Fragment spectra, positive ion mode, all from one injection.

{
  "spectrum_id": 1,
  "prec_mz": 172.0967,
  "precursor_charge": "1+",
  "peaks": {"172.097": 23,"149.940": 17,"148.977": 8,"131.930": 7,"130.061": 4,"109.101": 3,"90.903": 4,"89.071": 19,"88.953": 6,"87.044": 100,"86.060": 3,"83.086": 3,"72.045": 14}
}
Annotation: The ion is C8H14NO3+. It comes off at 7.5 min.
Fragment ions: 172.097 = C8H14NO3+ precursor; 87.044 = C4H7O2+ (loss of C4H7NO); 72.045 = C3H6NO+ (loss of C5H8O2)

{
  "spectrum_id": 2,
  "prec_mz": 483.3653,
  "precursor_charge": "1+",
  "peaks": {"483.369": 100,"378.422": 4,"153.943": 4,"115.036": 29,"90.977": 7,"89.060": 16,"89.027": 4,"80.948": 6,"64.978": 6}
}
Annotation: Not annotated. It comes off at 7.6 min.

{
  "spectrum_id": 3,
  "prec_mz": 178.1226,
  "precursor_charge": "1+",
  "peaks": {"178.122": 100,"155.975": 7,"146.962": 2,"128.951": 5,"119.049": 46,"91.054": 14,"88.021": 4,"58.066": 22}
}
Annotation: The ion is C11H16NO+. It comes off at 7.7 min.
Chance of each structure for C11H16NO [M]+: 0.34 (3-formylphenyl)methyl-trimethylazanium, C[N+](C)(C)Cc1cccc(C=O)c1; 0.27 (2-formylphenyl)methyl-trimethylazanium, C[N+](C)(C)Cc1ccccc1C=O; 0.16 trimethyl(phenacyl)azanium, C[N+](C)(C)CC(=O)c1ccccc1; 0.04 (4-formylphenyl)methyl-trimethylazanium, C[N+](C)(C)Cc1ccc(C=O)cc1; 0.19 something else
Fragment ions: 178.122 = C11H16NO+ precursor; 119.049 = C8H7O+ (loss of C3H9N); 91.054 = C7H7+ (loss of C4H9NO); 58.066 = C3H8N+ (loss of C8H8O)

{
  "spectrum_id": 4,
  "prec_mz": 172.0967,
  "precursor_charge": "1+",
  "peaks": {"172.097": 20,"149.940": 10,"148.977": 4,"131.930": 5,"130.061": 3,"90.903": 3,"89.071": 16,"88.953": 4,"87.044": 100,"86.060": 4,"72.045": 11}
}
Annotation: The ion is C8H14NO3+. It comes off at 7.7 min.
Fragment ions: 172.097 = C8H14NO3+ precursor; 87.044 = C4H7O2+ (loss of C4H7NO); 72.045 = C3H6NO+ (loss of C5H8O2)

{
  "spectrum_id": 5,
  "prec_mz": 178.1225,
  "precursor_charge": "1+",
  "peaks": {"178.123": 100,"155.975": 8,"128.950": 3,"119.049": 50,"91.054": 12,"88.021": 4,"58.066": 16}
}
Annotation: The ion is C11H16NO+. It comes off at 7.8 min.
Chance of each structure for C11H16NO [M]+: 0.34 (3-formylphenyl)methyl-trimethylazanium, C[N+](C)(C)Cc1cccc(C=O)c1; 0.27 (2-formylphenyl)methyl-trimethylazanium, C[N+](C)(C)Cc1ccccc1C=O; 0.16 trimethyl(phenacyl)azanium, C[N+](C)(C)CC(=O)c1ccccc1; 0.04 (4-formylphenyl)methyl-trimethylazanium, C[N+](C)(C)Cc1ccc(C=O)cc1; 0.19 something else
Fragment ions: 178.123 = C11H16NO+ precursor; 119.049 = C8H7O+ (loss of C3H9N); 91.054 = C7H7+ (loss of C4H9NO); 58.066 = C3H8N+ (loss of C8H8O)

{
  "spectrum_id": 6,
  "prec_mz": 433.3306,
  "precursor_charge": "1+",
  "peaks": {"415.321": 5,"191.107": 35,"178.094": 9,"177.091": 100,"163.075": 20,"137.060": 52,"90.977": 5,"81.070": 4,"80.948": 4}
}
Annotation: The ion is C27H45O4+. It comes off at 7.9 min.
Fragment ions: 415.321 = C27H43O3+ (loss of H2O); 191.107 = C12H15O2+; 177.091 = C11H13O2+; 163.075 = C10H11O2+; 137.060 = C8H9O2+; 81.070 = C6H9+

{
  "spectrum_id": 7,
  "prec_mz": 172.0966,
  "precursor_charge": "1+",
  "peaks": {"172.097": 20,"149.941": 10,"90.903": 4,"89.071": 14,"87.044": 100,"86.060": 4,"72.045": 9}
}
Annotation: The ion is C8H14NO3+. It comes off at 7.9 min.
Fragment ions: 172.097 = C8H14NO3+ precursor; 87.044 = C4H7O2+ (loss of C4H7NO); 72.045 = C3H6NO+ (loss of C5H8O2)

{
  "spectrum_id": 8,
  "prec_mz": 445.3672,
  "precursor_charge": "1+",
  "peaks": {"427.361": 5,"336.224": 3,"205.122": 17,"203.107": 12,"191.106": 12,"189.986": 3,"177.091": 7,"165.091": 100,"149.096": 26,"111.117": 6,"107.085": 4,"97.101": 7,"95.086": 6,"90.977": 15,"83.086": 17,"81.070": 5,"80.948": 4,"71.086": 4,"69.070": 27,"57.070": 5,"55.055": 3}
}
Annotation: The ion is C29H49O3+. It comes off at 7.9 min.
Fragment ions: 205.122 = C13H17O2+; 203.107 = C13H15O2+; 191.106 = C12H15O2+; 177.091 = C11H13O2+; 165.091 = C10H13O2+; 149.096 = C10H13O+; 111.117 = C8H15+; 107.085 = C8H11+; 97.101 = C7H13+; 95.086 = C7H11+; 83.086 = C6H11+; 81.070 = C6H9+; 69.070 = C5H9+; 57.070 = C4H9+

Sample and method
Source: Mus musculus
Mass spectrometer: Q Exactive
Preparation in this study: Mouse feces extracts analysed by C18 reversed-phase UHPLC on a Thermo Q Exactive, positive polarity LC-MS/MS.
Material: feces
Genotype: Fpr1 knockout
Medium: high-fat diet
Study: SEED - Fpr1
